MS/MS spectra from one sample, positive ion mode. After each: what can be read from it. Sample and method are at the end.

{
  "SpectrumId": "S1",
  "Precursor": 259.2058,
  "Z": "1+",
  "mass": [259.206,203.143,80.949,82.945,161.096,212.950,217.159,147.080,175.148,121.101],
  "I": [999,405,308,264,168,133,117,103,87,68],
  "label": ["C18H27O+ precursor","C14H19O+ (loss of C4H8)","","","C11H13O+ (loss of C7H14)","","C15H21O+ (loss of C3H6)","C10H11O+ (loss of C8H16)","C13H19+ (loss of C5H8O)","C9H13+ (loss of C9H14O)"]
}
Ion formula C18H27O+; adduct and structure open. Confidence 0.99. Elutes at 636 s.

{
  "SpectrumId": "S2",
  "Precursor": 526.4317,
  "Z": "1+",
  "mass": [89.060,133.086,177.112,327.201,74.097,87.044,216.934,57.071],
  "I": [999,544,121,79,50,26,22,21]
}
C27H60NO8+; most likely C27H56O8 as [M+NH4]+. No structure assigned. Likely class: Organooxygen compounds. Confidence 0.98. Elutes at 636 s.
Ranked candidates for C27H56O8 [M+NH4]+: 0.19 CCCCCCCCCCCCCOCCOCCOCCOCCOCCOCCOCCO | 0.10 CCCCCCCCCCCC(C)OCCOCCOCCOCCOCCOCCOCCO (in silico) | 0.71 something else

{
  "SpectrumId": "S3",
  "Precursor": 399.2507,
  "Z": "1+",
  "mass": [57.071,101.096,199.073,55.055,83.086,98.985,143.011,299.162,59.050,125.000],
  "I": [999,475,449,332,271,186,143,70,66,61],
  "label": ["C4H9+","C6H13O+","C6H16O5P+","C4H7+","C6H11+","H4O4P+","C2H8O5P+","C12H28O6P+ (loss of C6H12O)","C3H7O+","C2H6O4P+"]
}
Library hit: Tri(butoxyethyl)phosphate; C18H39O7P; [M+H]+; CCCCOCCOP(=O)(OCCOCCCC)OCCOCCCC. Compound class: Organic phosphoric acids and derivatives. Elutes at 603 s.

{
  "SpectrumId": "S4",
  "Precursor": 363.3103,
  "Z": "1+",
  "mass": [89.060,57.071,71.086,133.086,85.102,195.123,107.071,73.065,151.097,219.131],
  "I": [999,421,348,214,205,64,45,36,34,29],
  "label": ["","C4H9+","C5H11+","","C6H13+","C8H19O5+ (loss of C12H24)","C4H11O3+","C4H9O+","C6H15O4+",""]
}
C20H42O5, seen as [M+H]+. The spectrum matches 3,6,9,12-Tetraoxatetracosan-1-ol, CCCCCCCCCCCCOCCOCCOCCOCCO (MSI level 2). Chain, branch and double-bond positions are not determined. Elutes at 632 s.

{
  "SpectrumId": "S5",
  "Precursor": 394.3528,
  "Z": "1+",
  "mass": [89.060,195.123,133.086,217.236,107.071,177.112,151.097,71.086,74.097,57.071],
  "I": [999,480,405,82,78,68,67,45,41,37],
  "label": ["","C8H19O5+ (loss of C13H29N)","","","C4H11O3+","","C6H15O4+","C5H11+","",""]
}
C21H48NO5+; most likely C21H44O5 as [M+NH4]+. No structure assigned. Likely class: Organooxygen compounds. Confidence 0.97. Elutes at 639 s.
Ranked candidates for C21H44O5 [M+NH4]+: 0.13 2-[2-[2-(2-tridecoxyethoxy)ethoxy]ethoxy]ethanol, CCCCCCCCCCCCCOCCOCCOCCOCCO | 0.06 2-[2-[2-(2-tridecan-7-yloxyethoxy)ethoxy]ethoxy]ethanol, CCCCCCC(CCCCCC)OCCOCCOCCOCCO | 0.04 CCCCCCCCCCCC(C)OCCOCCOCCOCCO (in silico) | 0.77 something else

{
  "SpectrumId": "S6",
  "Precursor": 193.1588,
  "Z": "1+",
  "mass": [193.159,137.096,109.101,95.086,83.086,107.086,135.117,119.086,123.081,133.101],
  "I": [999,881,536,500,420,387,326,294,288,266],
  "label": ["C13H21O+ precursor","C9H13O+ (loss of C4H8)","C8H13+ (loss of C5H8O)","C7H11+ (loss of C6H10O)","C6H11+ (loss of C7H10O)","C8H11+ (loss of C5H10O)","C10H15+ (loss of C3H6O)","C9H11+ (loss of C4H10O)","C8H11O+ (loss of C5H10)","C10H13+ (loss of C3H8O)"]
}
C13H21O+; most likely C13H20O as [M+H]+. No structure assigned. Confidence 0.80. Elutes at 590 s.
Ranked candidates for C13H20O [M+H]+: 0.29 beta-ionone, CC(=O)C=CC1=C(C)CCCC1(C)C | 0.04 2-methyl-3-(2,6,6-trimethylcyclohex-2-en-1-yl)prop-2-enal, CC(C=O)=CC1C(C)=CCCC1(C)C | 0.04 3a,6-dimethyl-6a-propan-2-yl-3,4-dihydro-1H-pentalen-2-one, CC1=CCC2(C)CC(=O)CC12C(C)C | 0.03 CC(C)=C1CCC2(C)CC(=O)CC12C | 0.60 something else

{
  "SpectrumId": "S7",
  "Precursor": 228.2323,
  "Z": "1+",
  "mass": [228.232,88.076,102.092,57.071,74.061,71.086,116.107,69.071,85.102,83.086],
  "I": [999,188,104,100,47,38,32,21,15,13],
  "label": ["C14H30NO+ precursor","C4H10NO+ (loss of C10H20)","C5H12NO+ (loss of C9H18)","C4H9+ (loss of C10H21NO)","C3H8NO+ (loss of C11H22)","C5H11+ (loss of C9H19NO)","C6H14NO+ (loss of C8H16)","C5H9+ (loss of C9H21NO)","C6H13+ (loss of C8H17NO)","C6H11+ (loss of C8H19NO)"]
}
Tetradecanamide, CCCCCCCCCCCCCC(N)=O or a close isomer (C14H29NO, [M+H]+). Likely class: Fatty Acyls. Confidence 0.93. Elutes at 618 s.
Ranked candidates for C14H29NO [M+H]+: 0.93 Tetradecanamide, CCCCCCCCCCCCCC(N)=O | 0.07 something else

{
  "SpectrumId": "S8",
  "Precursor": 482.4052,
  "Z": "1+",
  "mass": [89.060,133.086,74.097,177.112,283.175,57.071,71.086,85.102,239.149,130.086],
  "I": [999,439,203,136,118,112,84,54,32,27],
  "label": ["","","","","","C4H9+","C5H11+","C6H13+","",""]
}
Ion formula C25H56NO7+; adduct and structure open. Likely class: Organooxygen compounds. Confidence 0.95. Elutes at 643 s.

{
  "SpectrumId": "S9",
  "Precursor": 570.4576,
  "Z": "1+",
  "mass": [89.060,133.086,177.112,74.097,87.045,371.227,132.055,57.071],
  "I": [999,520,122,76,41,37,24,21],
  "label": ["C4H9O2+","C6H13O3+","C8H17O4+","","C4H7O2+","","",""]
}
C29H64NO9+; most likely C29H60O9 as [M+NH4]+. No structure assigned. Likely class: Organooxygen compounds. Confidence 0.95. Elutes at 635 s.
Ranked candidates for C29H60O9 [M+NH4]+: 0.26 CCCCCCCCCCCC(C)OCCOCCOCCOCCOCCOCCOCCOCCO | 0.14 CCCCCCCCCCCCCOCCOCCOCCOCCOCCOCCOCCOCCO | 0.04 CCCCCCCCCCC(CC)OCCOCCOCCOCCOCCOCCOCCOCCO (in silico) | 0.03 CCCCCCC(CCCCCC)OCCOCCOCCOCCOCCOCCOCCOCCO (in silico) | 0.53 something else

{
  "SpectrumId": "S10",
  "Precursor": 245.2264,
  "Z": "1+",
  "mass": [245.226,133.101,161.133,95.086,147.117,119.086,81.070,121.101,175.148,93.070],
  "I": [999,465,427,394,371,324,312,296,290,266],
  "label": ["C18H29+ precursor","C10H13+ (loss of C8H16)","C12H17+ (loss of C6H12)","C7H11+ (loss of C11H18)","C11H15+ (loss of C7H14)","C9H11+ (loss of C9H18)","C6H9+ (loss of C12H20)","C9H13+ (loss of C9H16)","C13H19+ (loss of C5H10)","C7H9+ (loss of C11H20)"]
}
Ion formula C18H29+; adduct and structure open. Confidence 1.00. Elutes at 634 s.

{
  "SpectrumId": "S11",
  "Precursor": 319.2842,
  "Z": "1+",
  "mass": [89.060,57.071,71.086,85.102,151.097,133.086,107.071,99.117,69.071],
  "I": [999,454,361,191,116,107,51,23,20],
  "label": ["","C4H9+","C5H11+","C6H13+","C6H15O4+ (loss of C12H24)","","C4H11O3+","C7H15+",""]
}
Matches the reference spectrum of Triethylene Glycol Monododecyl Ether. Formula C18H38O4, ion [M+H]+, structure C(CC)CCCCCCCCCOCCOCCOCCO. Chain isomers are possible. Elutes at 632 s.

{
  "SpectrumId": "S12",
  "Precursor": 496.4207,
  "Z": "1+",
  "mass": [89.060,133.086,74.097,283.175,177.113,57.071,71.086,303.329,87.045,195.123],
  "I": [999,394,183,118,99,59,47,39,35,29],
  "label": ["","","","C12H27O7+","","C4H9+","C5H11+","","",""]
}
C26H58NO7+; most likely C26H54O7 as [M+NH4]+. No structure assigned. Likely class: Organooxygen compounds. Confidence 0.94. Elutes at 655 s.
Ranked candidates for C26H54O7 [M+NH4]+: 0.30 3,6,9,12,15,18-Hexaoxadotriacontan-1-ol, CCCCCCCCCCCCCCOCCOCCOCCOCCOCCOCCO | 0.07 CCCCCCCCCCCCC(C)OCCOCCOCCOCCOCCOCCO (in silico) | 0.63 something else

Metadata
Source given for the study: environmental samples
Instrument: Q Exactive
Setting: CTD cast seawater
Method: LC-MS/MS positive mode, Q Exactive
Material: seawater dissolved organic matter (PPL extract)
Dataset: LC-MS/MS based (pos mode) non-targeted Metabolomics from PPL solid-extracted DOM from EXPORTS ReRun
Tags: dom, EXPORTS, Marine Metabolomics
Repository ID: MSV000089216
